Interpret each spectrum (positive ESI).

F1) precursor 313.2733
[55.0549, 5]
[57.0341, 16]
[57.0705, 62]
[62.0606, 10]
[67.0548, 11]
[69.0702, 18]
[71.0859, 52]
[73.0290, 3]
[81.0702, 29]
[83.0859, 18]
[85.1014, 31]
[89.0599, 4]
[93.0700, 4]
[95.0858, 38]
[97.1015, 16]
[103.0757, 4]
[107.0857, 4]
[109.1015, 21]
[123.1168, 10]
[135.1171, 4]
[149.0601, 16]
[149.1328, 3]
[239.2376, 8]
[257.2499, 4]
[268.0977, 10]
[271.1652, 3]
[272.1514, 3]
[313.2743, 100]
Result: Composition C19H37O3+; not identified further. Likely class: Glycerolipids. Eluted at 300 s.
Peak formulas, by exact mass: 55.0549 C4H7+; 57.0341 C3H5O+; 57.0705 C4H9+; 67.0548 C5H7+; 69.0702 C5H9+; 71.0859 C5H11+; 73.0290 C3H5O2+; 81.0702 C6H9+; 83.0859 C6H11+; 85.1014 C6H13+; 93.0700 C7H9+; 95.0858 C7H11+; 97.1015 C7H13+; 103.0757 C5H11O2+; 107.0857 C8H11+; 109.1015 C8H13+; 123.1168 C9H15+; 135.1171 C10H15+; 149.1328 C11H17+; 239.2376 C16H31O+; 313.2743 C19H37O3+ precursor

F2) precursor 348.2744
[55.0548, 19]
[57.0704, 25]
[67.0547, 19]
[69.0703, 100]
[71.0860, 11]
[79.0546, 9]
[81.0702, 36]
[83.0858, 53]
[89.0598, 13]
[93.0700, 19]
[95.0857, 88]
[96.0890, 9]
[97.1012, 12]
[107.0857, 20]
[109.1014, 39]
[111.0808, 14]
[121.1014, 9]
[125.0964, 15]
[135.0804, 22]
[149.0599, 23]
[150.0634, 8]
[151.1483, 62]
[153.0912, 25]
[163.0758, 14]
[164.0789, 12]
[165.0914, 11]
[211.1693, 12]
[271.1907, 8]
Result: C18H38NO5+; most likely C18H34O5 as [M+NH4]+. No structure assigned. Eluted at 247 s.
Peak formulas, by exact mass: 55.0548 C4H7+; 57.0704 C4H9+; 67.0547 C5H7+; 69.0703 C5H9+; 71.0860 C5H11+; 79.0546 C6H7+; 81.0702 C6H9+; 83.0858 C6H11+; 93.0700 C7H9+; 95.0857 C7H11+; 97.1012 C7H13+; 107.0857 C8H11+; 109.1014 C8H13+; 111.0808 C7H11O+; 121.1014 C9H13+; 125.0964 C8H13O+; 135.0804 C9H11O+; 149.0599 C9H9O2+; 151.1483 C11H19+; 153.0912 C9H13O2+; 163.0758 C10H11O2+; 165.0914 C10H13O2+; 271.1907 C15H27O4+

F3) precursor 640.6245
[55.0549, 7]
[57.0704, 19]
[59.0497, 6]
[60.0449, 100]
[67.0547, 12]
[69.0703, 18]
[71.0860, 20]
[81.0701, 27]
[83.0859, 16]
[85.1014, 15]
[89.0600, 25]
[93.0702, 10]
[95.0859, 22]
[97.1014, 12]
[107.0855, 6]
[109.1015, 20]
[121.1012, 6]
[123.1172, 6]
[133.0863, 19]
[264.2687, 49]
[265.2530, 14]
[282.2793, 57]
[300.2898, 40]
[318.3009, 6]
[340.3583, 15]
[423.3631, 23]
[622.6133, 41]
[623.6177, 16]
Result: Composition C40H82NO4+; not identified further. Likely class: Sphingolipids. Eluted at 348 s.
Peak formulas, by exact mass: 55.0549 C4H7+; 57.0704 C4H9+; 59.0497 C3H7O+; 60.0449 C2H6NO+; 67.0547 C5H7+; 69.0703 C5H9+; 71.0860 C5H11+; 81.0701 C6H9+; 83.0859 C6H11+; 85.1014 C6H13+; 93.0702 C7H9+; 95.0859 C7H11+; 97.1014 C7H13+; 107.0855 C8H11+; 109.1015 C8H13+; 121.1012 C9H13+; 123.1172 C9H15+; 264.2687 C18H34N+; 265.2530 C18H33O+; 282.2793 C18H36NO+; 300.2898 C18H38NO2+; 318.3009 C18H40NO3+; 340.3583 C22H46NO+; 622.6133 C40H80NO3+

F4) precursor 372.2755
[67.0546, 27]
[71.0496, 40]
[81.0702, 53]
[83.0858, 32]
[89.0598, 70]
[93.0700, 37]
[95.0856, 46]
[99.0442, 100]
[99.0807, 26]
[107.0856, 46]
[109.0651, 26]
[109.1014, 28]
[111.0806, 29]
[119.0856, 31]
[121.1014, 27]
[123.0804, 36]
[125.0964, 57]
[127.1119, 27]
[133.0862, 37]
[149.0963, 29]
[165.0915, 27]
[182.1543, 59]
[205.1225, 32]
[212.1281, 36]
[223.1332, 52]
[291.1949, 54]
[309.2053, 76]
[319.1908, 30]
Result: Composition C20H38NO5+; not identified further. Eluted at 177 s.
Peak formulas, by exact mass: 67.0546 C5H7+; 71.0496 C4H7O+; 81.0702 C6H9+; 83.0858 C6H11+; 93.0700 C7H9+; 95.0856 C7H11+; 99.0442 C5H7O2+; 99.0807 C6H11O+; 107.0856 C8H11+; 109.0651 C7H9O+; 109.1014 C8H13+; 111.0806 C7H11O+; 119.0856 C9H11+; 121.1014 C9H13+; 123.0804 C8H11O+; 125.0964 C8H13O+; 127.1119 C8H15O+; 149.0963 C10H13O+; 165.0915 C10H13O2+; 182.1543 C11H20NO+; 212.1281 C11H18NO3+; 291.1949 C18H27O3+; 309.2053 C18H29O4+

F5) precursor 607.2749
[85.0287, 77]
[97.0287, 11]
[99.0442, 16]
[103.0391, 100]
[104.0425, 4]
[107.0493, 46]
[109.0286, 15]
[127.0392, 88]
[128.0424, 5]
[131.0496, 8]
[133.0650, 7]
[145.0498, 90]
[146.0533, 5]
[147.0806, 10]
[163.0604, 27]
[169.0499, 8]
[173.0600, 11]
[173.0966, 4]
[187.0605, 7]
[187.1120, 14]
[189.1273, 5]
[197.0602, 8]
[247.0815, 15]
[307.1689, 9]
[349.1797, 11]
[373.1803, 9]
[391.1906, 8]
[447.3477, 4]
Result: C31H43O12+; most likely C31H42O12 as [M+H]+. No structure assigned. Eluted at 165 s.
Peak formulas, by exact mass: 85.0287 C4H5O2+; 97.0287 C5H5O2+; 99.0442 C5H7O2+; 103.0391 C4H7O3+; 107.0493 C7H7O+; 109.0286 C6H5O2+; 127.0392 C6H7O3+; 131.0496 C9H7O+; 133.0650 C9H9O+; 145.0498 C6H9O4+; 147.0806 C10H11O+; 163.0604 C6H11O5+; 169.0499 C8H9O4+; 173.0600 C11H9O2+; 173.0966 C12H13O+; 187.0605 C8H11O5+; 187.1120 C13H15O+; 189.1273 C13H17O+; 197.0602 C13H9O2+; 247.0815 C10H15O7+; 307.1689 C21H23O2+; 349.1797 C23H25O3+
Structure candidates for C31H42O12 [M+H]+, most likely first: CC(O)(CC(=O)O)CC(=O)OCC1OC(OC(CCCCc2ccc(O)cc2)CCc2ccc(O)cc2)C(O)C(O)C1O (in silico) (0.13); not listed (0.87)

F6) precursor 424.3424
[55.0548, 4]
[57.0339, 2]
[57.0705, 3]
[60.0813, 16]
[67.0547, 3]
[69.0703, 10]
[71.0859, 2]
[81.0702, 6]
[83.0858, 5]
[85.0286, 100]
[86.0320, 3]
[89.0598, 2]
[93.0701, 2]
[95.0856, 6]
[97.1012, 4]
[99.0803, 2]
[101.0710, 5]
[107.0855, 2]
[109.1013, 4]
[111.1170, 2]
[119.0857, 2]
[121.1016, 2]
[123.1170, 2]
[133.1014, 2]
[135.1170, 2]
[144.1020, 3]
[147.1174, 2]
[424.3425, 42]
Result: Composition C25H46NO4+; not identified further. Likely class: Fatty Acyls. Eluted at 250 s.
Peak formulas, by exact mass: 60.0813 C3H10N+; 69.0703 C5H9+; 81.0702 C6H9+; 83.0858 C6H11+; 85.0286 C4H5O2+; 95.0856 C7H11+; 97.1012 C7H13+; 109.1013 C8H13+; 424.3425 C25H46NO4+ precursor

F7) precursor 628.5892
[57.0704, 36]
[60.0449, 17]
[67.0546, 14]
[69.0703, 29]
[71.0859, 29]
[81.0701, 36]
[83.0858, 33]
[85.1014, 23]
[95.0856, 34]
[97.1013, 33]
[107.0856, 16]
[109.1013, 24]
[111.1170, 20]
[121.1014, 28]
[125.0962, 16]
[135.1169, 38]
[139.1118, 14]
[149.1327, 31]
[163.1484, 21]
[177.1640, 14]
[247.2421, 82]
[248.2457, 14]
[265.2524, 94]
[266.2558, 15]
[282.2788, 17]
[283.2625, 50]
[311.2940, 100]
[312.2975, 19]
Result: Composition C38H78NO5+; not identified further. Eluted at 333 s.
Peak formulas, by exact mass: 57.0704 C4H9+; 67.0546 C5H7+; 69.0703 C5H9+; 71.0859 C5H11+; 81.0701 C6H9+; 83.0858 C6H11+; 85.1014 C6H13+; 95.0856 C7H11+; 97.1013 C7H13+; 107.0856 C8H11+; 109.1013 C8H13+; 111.1170 C8H15+; 121.1014 C9H13+; 125.0962 C8H13O+; 135.1169 C10H15+; 139.1118 C9H15O+; 149.1327 C11H17+; 163.1484 C12H19+; 177.1640 C13H21+; 247.2421 C18H31+; 265.2524 C18H33O+; 282.2788 C18H36NO+; 283.2625 C18H35O2+; 311.2940 C20H39O2+

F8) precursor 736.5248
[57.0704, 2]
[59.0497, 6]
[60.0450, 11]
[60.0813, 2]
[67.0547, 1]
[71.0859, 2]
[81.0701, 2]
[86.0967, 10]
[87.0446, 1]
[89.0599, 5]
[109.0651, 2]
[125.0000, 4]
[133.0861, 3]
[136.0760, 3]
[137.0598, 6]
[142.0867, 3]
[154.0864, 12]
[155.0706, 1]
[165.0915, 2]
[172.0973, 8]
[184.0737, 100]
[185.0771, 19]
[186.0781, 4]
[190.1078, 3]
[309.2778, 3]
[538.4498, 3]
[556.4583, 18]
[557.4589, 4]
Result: [M+H]+ of PC O-34:6, C42H74NO7P (rule-based lipid annotation). Eluted at 313 s.
Peak formulas, by exact mass: 59.0497 C3H7O+; 60.0450 C2H6NO+; 86.0967 C5H12N+; 137.0598 C8H9O2+; 154.0864 C8H12NO2+; 172.0973 C8H14NO3+; 184.0737 C5H15NO4P+

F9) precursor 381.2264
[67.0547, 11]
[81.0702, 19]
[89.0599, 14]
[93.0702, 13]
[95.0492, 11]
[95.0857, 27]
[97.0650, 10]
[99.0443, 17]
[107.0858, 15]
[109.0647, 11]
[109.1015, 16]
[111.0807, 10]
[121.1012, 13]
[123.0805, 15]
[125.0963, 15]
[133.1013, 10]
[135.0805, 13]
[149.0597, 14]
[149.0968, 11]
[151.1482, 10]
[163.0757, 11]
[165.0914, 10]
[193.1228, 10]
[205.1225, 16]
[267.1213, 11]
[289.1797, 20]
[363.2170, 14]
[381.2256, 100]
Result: Best ion formula, uncertain: C21H33O6+. Eluted at 191 s.
Peak formulas, by exact mass: 67.0547 C5H7+; 81.0702 C6H9+; 93.0702 C7H9+; 95.0492 C6H7O+; 95.0857 C7H11+; 97.0650 C6H9O+; 99.0443 C5H7O2+; 107.0858 C8H11+; 109.0647 C7H9O+; 109.1015 C8H13+; 111.0807 C7H11O+; 121.1012 C9H13+; 123.0805 C8H11O+; 125.0963 C8H13O+; 133.1013 C10H13+; 135.0805 C9H11O+; 149.0597 C9H9O2+; 149.0968 C10H13O+; 151.1482 C11H19+; 163.0757 C10H11O2+; 165.0914 C10H13O2+; 193.1228 C12H17O2+; 205.1225 C13H17O2+; 267.1213 C14H19O5+; 289.1797 C18H25O3+; 363.2170 C21H31O5+; 381.2256 C21H33O6+ precursor

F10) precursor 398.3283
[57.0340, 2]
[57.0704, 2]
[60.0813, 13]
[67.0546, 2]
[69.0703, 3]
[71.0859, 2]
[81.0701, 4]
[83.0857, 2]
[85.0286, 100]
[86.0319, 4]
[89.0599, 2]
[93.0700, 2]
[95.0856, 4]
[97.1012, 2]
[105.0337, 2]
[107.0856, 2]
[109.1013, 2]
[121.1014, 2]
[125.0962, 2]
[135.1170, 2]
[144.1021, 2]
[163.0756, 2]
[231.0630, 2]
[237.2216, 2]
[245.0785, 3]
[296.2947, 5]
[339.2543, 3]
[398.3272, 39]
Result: Level 3: CAR 16:1 | C23H43NO4 | [M+H]+. Double-bond position and branching are not determined. Eluted at 243 s.
Peak formulas, by exact mass: 60.0813 C3H10N+; 85.0286 C4H5O2+; 296.2947 C19H38NO+; 398.3272 C23H44NO4+ precursor

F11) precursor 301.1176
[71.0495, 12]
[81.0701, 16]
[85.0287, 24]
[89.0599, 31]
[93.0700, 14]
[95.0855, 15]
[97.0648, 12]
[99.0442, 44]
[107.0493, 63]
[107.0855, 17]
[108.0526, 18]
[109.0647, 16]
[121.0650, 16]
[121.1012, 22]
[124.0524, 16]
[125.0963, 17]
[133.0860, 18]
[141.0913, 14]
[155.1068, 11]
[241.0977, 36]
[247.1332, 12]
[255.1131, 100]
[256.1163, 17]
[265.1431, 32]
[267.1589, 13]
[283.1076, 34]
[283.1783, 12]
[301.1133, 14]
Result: C16H17N2O4+; most likely C16H16N2O4 as [M+H]+. No structure assigned. Eluted at 161 s.
Peak formulas, by exact mass: 71.0495 C4H7O+; 81.0701 C6H9+; 85.0287 C4H5O2+; 93.0700 C7H9+; 95.0855 C7H11+; 97.0648 C6H9O+; 99.0442 C5H7O2+; 107.0493 C7H7O+; 107.0855 C8H11+; 109.0647 C7H9O+; 121.0650 C8H9O+; 121.1012 C9H13+; 124.0524 C7H8O2+•; 125.0963 C8H13O+; 141.0913 C8H13O2+; 241.0977 C14H13N2O2+; 255.1131 C15H15N2O2+; 283.1076 C16H15N2O3+

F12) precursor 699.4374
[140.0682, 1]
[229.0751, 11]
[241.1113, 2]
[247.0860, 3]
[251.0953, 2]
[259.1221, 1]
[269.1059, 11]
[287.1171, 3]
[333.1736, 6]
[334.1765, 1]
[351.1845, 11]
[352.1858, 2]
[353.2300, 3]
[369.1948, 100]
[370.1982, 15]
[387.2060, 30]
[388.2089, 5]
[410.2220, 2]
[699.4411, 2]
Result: No confident match or formula. Eluted at 180 s.

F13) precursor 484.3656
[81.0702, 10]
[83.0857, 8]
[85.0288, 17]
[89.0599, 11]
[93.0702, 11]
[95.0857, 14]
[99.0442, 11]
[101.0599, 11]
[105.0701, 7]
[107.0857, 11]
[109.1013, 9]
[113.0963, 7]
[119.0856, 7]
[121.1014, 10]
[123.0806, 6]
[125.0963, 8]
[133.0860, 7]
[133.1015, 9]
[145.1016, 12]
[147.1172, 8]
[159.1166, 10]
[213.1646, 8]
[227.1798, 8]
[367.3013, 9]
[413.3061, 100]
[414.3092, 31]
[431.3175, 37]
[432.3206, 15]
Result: C27H50NO6+; most likely C27H46O6 as [M+NH4]+. No structure assigned. Likely class: Steroids and steroid derivatives. Eluted at 210 s.
Peak formulas, by exact mass: 81.0702 C6H9+; 83.0857 C6H11+; 85.0288 C4H5O2+; 93.0702 C7H9+; 95.0857 C7H11+; 99.0442 C5H7O2+; 101.0599 C5H9O2+; 105.0701 C8H9+; 107.0857 C8H11+; 109.1013 C8H13+; 113.0963 C7H13O+; 119.0856 C9H11+; 121.1014 C9H13+; 123.0806 C8H11O+; 125.0963 C8H13O+; 133.1015 C10H13+; 145.1016 C11H13+; 147.1172 C11H15+; 159.1166 C12H15+; 213.1646 C16H21+; 227.1798 C17H23+; 367.3013 C26H39O+; 413.3061 C27H41O3+; 431.3175 C27H43O4+
Structure candidates for C27H46O6 [M+NH4]+, most likely first: CC(CCC(O)C(C)C(=O)O)C1CCC2C3C(O)CC4CC(O)CCC4(C)C3CC(O)C12C (0.13); CC(CCCC(C)(O)C(=O)O)C1CCC2C3C(O)CC4CC(O)CCC4(C)C3CC(O)C12C (0.11); CC(CCC(O)C(C)C(=O)O)C1C(O)CC2C3C(O)CC4CC(O)CCC4(C)C3CCC21C (0.03); not listed (0.73)

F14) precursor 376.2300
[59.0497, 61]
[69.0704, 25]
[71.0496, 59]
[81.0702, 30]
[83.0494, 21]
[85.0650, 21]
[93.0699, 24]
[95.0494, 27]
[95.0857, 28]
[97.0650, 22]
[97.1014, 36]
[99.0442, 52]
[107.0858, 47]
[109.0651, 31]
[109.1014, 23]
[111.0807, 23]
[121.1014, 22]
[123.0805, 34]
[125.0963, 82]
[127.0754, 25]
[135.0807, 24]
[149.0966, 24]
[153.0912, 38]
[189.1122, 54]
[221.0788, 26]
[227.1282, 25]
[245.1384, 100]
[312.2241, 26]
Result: C18H34NO7+; most likely C18H30O7 as [M+NH4]+. No structure assigned. Eluted at 162 s.
Peak formulas, by exact mass: 59.0497 C3H7O+; 69.0704 C5H9+; 71.0496 C4H7O+; 81.0702 C6H9+; 83.0494 C5H7O+; 85.0650 C5H9O+; 93.0699 C7H9+; 95.0494 C6H7O+; 95.0857 C7H11+; 97.0650 C6H9O+; 97.1014 C7H13+; 99.0442 C5H7O2+; 107.0858 C8H11+; 109.0651 C7H9O+; 109.1014 C8H13+; 111.0807 C7H11O+; 121.1014 C9H13+; 123.0805 C8H11O+; 125.0963 C8H13O+; 127.0754 C7H11O2+; 135.0807 C9H11O+; 149.0966 C10H13O+; 153.0912 C9H13O2+; 189.1122 C9H17O4+; 227.1282 C12H19O4+; 245.1384 C12H21O5+

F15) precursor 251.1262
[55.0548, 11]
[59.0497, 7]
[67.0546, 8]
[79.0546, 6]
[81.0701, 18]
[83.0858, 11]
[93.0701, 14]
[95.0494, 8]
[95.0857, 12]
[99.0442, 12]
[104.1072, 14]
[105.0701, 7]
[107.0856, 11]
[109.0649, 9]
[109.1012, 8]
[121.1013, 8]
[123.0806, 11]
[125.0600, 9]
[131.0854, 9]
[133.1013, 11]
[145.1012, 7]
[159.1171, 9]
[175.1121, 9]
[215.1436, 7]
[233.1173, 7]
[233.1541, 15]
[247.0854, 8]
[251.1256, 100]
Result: C12H20NaO4+; most likely C12H20O4 as [M+Na]+. No structure assigned. Eluted at 169 s.
Peak formulas, by exact mass: 55.0548 C4H7+; 59.0497 C3H7O+; 67.0546 C5H7+; 79.0546 C6H7+; 81.0701 C6H9+; 83.0858 C6H11+; 93.0701 C7H9+; 95.0494 C6H7O+; 95.0857 C7H11+; 99.0442 C5H7O2+; 105.0701 C8H9+; 107.0856 C8H11+; 109.0649 C7H9O+; 109.1012 C8H13+; 121.1013 C9H13+; 123.0806 C8H11O+; 125.0600 C7H9O2+; 131.0854 C10H11+; 133.1013 C10H13+; 145.1012 C11H13+; 159.1171 C12H15+; 175.1121 C12H15O+; 251.1256 C12H20NaO4+ precursor

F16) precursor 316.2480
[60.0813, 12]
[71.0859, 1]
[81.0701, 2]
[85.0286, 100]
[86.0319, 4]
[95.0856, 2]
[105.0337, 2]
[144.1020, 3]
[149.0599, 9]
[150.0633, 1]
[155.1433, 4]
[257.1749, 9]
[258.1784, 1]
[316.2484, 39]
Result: CAR 10:0, C17H33NO4, [M+H]+ (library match). (acylcarnitine). Eluted at 187 s.
Peak formulas, by exact mass: 60.0813 C3H10N+; 71.0859 C5H11+; 81.0701 C6H9+; 85.0286 C4H5O2+; 95.0856 C7H11+; 144.1020 C7H14NO2+; 155.1433 C10H19O+; 257.1749 C14H25O4+; 316.2484 C17H34NO4+ precursor

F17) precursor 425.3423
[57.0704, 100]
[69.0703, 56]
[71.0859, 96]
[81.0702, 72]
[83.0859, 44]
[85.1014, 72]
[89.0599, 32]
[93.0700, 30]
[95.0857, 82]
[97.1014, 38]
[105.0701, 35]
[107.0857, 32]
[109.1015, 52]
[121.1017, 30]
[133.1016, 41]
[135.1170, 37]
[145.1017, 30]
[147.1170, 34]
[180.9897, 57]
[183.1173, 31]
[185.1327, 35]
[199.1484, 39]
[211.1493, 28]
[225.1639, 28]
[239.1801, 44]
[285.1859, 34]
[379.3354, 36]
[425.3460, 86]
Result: No confident match or formula. Eluted at 303 s.

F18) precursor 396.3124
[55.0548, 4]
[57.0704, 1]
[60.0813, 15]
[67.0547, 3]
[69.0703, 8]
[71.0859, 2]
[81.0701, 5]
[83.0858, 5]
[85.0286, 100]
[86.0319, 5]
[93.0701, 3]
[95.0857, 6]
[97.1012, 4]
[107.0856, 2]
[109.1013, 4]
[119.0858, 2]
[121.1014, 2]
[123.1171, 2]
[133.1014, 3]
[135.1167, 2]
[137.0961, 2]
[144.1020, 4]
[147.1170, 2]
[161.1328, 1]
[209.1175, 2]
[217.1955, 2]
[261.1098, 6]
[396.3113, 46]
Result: Composition C23H42NO4+; not identified further. Likely class: Fatty Acyls. Eluted at 229 s.
Peak formulas, by exact mass: 60.0813 C3H10N+; 69.0703 C5H9+; 81.0701 C6H9+; 83.0858 C6H11+; 85.0286 C4H5O2+; 95.0857 C7H11+; 109.1013 C8H13+; 144.1020 C7H14NO2+; 396.3113 C23H42NO4+ precursor

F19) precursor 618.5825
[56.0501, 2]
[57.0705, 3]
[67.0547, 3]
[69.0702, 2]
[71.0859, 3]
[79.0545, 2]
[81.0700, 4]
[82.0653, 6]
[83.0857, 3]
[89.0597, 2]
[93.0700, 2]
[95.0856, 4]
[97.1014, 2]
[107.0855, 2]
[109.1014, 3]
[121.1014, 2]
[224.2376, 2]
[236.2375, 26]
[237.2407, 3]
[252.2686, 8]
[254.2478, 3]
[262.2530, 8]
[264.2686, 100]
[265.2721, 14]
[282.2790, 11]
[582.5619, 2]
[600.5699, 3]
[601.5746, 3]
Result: Head-group and chain ions give ceramide: Cer 18:1;O2/22:2, C40H75NO3, [M+H]+. Eluted at 345 s.
Peak formulas, by exact mass: 81.0700 C6H9+; 82.0653 C5H8N+; 95.0856 C7H11+; 236.2375 C16H30N+; 252.2686 C17H34N+; 262.2530 C18H32N+; 264.2686 C18H34N+; 282.2790 C18H36NO+

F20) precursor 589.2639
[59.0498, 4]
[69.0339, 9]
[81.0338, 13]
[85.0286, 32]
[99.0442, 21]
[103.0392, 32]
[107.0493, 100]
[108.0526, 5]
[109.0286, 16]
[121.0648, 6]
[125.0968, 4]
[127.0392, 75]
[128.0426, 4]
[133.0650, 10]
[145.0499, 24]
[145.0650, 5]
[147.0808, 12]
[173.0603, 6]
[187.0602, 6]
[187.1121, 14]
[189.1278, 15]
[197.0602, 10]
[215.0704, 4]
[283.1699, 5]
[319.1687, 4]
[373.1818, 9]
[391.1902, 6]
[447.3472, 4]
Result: Composition C31H41O11+; not identified further. Eluted at 165 s.
Peak formulas, by exact mass: 59.0498 C3H7O+; 69.0339 C4H5O+; 81.0338 C5H5O+; 85.0286 C4H5O2+; 99.0442 C5H7O2+; 103.0392 C4H7O3+; 107.0493 C7H7O+; 109.0286 C6H5O2+; 121.0648 C8H9O+; 125.0968 C8H13O+; 127.0392 C6H7O3+; 133.0650 C9H9O+; 145.0499 C6H9O4+; 145.0650 C10H9O+; 147.0808 C10H11O+; 173.0603 C11H9O2+; 187.0602 C8H11O5+; 187.1121 C13H15O+; 189.1278 C13H17O+; 197.0602 C13H9O2+; 215.0704 C13H11O3+; 283.1699 C19H23O2+; 319.1687 C22H23O2+; 391.1902 C25H27O4+

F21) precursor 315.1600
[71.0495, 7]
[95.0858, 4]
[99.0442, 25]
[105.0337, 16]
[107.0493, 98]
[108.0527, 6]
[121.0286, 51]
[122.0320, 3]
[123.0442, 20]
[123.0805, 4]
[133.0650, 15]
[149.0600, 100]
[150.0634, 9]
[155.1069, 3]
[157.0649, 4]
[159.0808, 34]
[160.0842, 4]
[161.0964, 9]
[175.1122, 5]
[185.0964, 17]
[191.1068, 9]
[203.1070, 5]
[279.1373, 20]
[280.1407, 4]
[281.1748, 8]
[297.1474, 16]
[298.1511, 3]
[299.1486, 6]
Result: Composition C19H23O4+; not identified further. Eluted at 164 s.
Peak formulas, by exact mass: 71.0495 C4H7O+; 99.0442 C5H7O2+; 105.0337 C7H5O+; 107.0493 C7H7O+; 121.0286 C7H5O2+; 123.0442 C7H7O2+; 133.0650 C9H9O+; 149.0600 C9H9O2+; 159.0808 C11H11O+; 161.0964 C11H13O+; 175.1122 C12H15O+; 185.0964 C13H13O+; 191.1068 C12H15O2+; 203.1070 C13H15O2+; 279.1373 C19H19O2+; 297.1474 C19H21O3+

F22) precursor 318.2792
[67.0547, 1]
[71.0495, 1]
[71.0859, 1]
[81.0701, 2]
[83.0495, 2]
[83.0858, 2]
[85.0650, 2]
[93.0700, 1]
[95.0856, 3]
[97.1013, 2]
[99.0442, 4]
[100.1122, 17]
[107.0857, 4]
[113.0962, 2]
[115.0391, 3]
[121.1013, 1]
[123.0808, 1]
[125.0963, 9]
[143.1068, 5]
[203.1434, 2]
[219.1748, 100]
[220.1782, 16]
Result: Composition C21H36NO+; not identified further. Eluted at 204 s.
Peak formulas, by exact mass: 100.1122 C6H14N+; 125.0963 C8H13O+; 219.1748 C15H23O+

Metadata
Organism or sample type: Homo sapiens
Instrument: Q Exactive
Sample metadata: method: C18 reverse phase, positive ESI, Q Exactive; material: feces; extract: ethanol-water (9:1); time: day 14
MassIVE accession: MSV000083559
